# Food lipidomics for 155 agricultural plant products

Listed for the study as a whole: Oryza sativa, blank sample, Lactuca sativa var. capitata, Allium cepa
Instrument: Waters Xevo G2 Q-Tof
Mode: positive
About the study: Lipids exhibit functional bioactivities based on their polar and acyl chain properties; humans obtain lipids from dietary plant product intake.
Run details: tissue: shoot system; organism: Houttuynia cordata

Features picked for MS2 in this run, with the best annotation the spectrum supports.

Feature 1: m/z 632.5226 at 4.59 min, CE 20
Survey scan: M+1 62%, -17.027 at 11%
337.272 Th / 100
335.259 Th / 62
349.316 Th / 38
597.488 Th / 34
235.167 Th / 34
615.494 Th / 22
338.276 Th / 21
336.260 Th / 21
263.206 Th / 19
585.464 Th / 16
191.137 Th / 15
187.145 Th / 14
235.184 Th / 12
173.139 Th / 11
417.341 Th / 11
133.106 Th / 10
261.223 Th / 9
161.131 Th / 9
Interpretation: Fragment formulas: 597.488 C39H65O4+, 337.272 C21H37O3+, 335.259 C21H35O3+. Lipid: DG 18:2_18:3 (C39H66O5, [M+NH4]+). Double-bond positions are not determined.

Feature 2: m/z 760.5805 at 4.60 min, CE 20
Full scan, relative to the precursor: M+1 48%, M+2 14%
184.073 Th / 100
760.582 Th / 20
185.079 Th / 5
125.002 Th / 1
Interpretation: Ion C42H83NO8P+, likely [M+H]+ of C42H82NO8P; structure open.

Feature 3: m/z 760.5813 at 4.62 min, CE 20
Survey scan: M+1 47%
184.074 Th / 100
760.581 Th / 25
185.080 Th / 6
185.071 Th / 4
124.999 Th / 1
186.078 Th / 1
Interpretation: Lipid: PC 34:1 (C42H82NO8P, [M+H]+). Only the total of carbons and double bonds is known.

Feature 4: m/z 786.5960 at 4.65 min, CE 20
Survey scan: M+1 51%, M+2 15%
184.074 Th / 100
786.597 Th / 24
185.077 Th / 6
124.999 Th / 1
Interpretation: Composition C44H85NO8P+; not identified further.

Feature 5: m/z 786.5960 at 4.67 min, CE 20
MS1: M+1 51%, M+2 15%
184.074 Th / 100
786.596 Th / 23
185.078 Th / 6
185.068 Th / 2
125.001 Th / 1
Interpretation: Composition C44H85NO8P+; not identified further.

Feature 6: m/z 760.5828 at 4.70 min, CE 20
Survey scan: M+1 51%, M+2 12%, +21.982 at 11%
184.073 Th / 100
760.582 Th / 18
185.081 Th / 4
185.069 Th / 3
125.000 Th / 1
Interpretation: Ion C42H83NO8P+, likely [M+H]+ of C42H82NO8P; structure open. Likely class: Glycerophospholipids.

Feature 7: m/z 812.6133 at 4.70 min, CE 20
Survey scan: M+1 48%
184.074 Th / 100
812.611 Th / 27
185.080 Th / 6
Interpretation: Ion C46H87NO8P+, likely [M+H]+ of C46H86NO8P; structure open.

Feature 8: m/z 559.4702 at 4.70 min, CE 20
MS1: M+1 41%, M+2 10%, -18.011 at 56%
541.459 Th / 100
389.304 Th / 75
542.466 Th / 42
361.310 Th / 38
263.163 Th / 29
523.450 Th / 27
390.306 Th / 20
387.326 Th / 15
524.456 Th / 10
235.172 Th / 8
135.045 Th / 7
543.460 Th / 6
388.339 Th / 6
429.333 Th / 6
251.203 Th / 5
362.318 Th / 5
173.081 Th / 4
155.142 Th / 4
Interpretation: Formula only (level 4): C36H62O4, [M+H]+.

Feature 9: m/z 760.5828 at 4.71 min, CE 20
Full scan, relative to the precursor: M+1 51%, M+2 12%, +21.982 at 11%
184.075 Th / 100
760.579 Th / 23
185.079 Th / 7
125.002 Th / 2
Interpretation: Ion C42H83NO8P+, likely [M+H]+ of C42H82NO8P; structure open. Likely class: Glycerophospholipids.

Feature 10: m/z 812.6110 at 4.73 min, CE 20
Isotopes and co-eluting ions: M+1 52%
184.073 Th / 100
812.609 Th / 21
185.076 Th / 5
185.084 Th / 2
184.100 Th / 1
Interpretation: Ion C46H87NO8P+, likely [M+H]+ of C46H86NO8P; structure open.

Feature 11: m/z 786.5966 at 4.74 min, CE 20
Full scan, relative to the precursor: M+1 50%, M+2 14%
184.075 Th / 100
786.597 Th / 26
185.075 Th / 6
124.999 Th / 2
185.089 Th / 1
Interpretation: Composition C44H85NO8P+; not identified further. Likely class: Glycerophospholipids.

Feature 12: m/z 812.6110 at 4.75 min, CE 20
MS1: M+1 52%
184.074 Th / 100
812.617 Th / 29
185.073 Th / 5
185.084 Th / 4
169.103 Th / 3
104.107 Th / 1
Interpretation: phosphatidylcholine; PC 38:3; C46H86NO8P; [M+H]+. Sum composition; the individual chains are not resolved.

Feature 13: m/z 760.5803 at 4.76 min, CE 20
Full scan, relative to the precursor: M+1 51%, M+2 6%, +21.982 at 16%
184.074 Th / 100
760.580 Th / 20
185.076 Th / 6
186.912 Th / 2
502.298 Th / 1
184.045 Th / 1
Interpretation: Level 3: PC 34:1 | C42H82NO8P | [M+H]+.

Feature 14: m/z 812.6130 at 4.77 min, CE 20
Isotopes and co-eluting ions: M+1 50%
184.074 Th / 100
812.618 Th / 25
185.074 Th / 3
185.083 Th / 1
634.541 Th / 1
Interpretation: Ion C46H87NO8P+, likely [M+H]+ of C46H86NO8P; structure open.

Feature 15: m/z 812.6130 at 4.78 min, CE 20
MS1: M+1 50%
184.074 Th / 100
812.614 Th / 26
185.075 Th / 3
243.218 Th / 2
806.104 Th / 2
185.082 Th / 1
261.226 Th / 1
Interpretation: Level 3: PC 38:3 | C46H86NO8P | [M+H]+.

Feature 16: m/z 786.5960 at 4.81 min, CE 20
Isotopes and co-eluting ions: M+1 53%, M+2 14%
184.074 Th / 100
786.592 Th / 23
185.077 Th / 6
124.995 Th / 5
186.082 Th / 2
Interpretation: Composition C44H85NO8P+; not identified further.

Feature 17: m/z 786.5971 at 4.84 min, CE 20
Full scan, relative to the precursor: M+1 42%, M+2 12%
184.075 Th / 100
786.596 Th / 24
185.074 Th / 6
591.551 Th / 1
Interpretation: Composition C44H85NO8P+; not identified further.

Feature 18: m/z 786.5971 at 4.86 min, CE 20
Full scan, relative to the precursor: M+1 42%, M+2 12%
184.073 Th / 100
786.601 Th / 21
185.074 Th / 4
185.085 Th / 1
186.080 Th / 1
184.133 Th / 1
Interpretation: PC 36:2, C44H84NO8P, [M+H]+; phosphatidylcholine by its class-specific fragments.

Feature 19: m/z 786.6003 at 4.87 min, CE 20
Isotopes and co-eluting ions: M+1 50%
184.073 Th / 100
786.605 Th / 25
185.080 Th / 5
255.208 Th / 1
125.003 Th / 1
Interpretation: Composition C44H85NO8P+; not identified further.

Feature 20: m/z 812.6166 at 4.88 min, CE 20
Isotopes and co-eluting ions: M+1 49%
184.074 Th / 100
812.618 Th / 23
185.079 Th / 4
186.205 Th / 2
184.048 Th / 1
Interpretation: Ion C46H87NO8P+, likely [M+H]+ of C46H86NO8P; structure open.

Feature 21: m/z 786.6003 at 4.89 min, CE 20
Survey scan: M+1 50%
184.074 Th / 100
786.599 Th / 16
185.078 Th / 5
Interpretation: Composition C44H85NO8P+; not identified further.

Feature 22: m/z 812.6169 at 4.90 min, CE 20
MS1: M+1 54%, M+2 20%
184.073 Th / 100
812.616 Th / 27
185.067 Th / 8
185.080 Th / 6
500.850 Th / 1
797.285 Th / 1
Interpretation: [M+H]+ of PC 38:3, C46H86NO8P (rule-based lipid annotation). Only the total of carbons and double bonds is known.

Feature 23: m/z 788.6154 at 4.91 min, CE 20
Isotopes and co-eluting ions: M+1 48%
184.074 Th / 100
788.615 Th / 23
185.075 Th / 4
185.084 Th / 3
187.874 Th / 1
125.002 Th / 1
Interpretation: [M+H]+ of PC 36:1, C44H86NO8P (rule-based lipid annotation).

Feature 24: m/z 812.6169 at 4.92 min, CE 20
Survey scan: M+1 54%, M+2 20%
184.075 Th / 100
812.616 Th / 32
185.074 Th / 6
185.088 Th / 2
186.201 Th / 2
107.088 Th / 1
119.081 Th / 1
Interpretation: phosphatidylcholine; PC 38:3; C46H86NO8P; [M+H]+. Only the total of carbons and double bonds is known.

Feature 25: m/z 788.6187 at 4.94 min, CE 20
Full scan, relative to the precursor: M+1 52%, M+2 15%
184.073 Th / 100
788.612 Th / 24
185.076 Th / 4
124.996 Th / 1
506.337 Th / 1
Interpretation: Ion C44H87NO8P+, likely [M+H]+ of C44H86NO8P; structure open.

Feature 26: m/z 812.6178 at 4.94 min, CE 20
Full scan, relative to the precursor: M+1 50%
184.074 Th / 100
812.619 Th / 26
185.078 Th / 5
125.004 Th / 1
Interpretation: Ion C46H87NO8P+, likely [M+H]+ of C46H86NO8P; structure open.

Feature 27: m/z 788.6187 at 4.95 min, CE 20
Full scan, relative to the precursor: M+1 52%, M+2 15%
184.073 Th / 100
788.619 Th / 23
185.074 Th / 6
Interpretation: Ion C44H87NO8P+, likely [M+H]+ of C44H86NO8P; structure open.

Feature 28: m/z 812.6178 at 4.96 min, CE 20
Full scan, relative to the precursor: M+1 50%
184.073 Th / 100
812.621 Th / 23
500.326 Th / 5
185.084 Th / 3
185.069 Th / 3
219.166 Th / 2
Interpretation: Level 3: PC 38:3 | C46H86NO8P | [M+H]+.

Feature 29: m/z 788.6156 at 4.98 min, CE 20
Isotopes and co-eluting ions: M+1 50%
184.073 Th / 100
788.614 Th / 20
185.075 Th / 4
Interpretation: Ion C44H87NO8P+, likely [M+H]+ of C44H86NO8P; structure open.
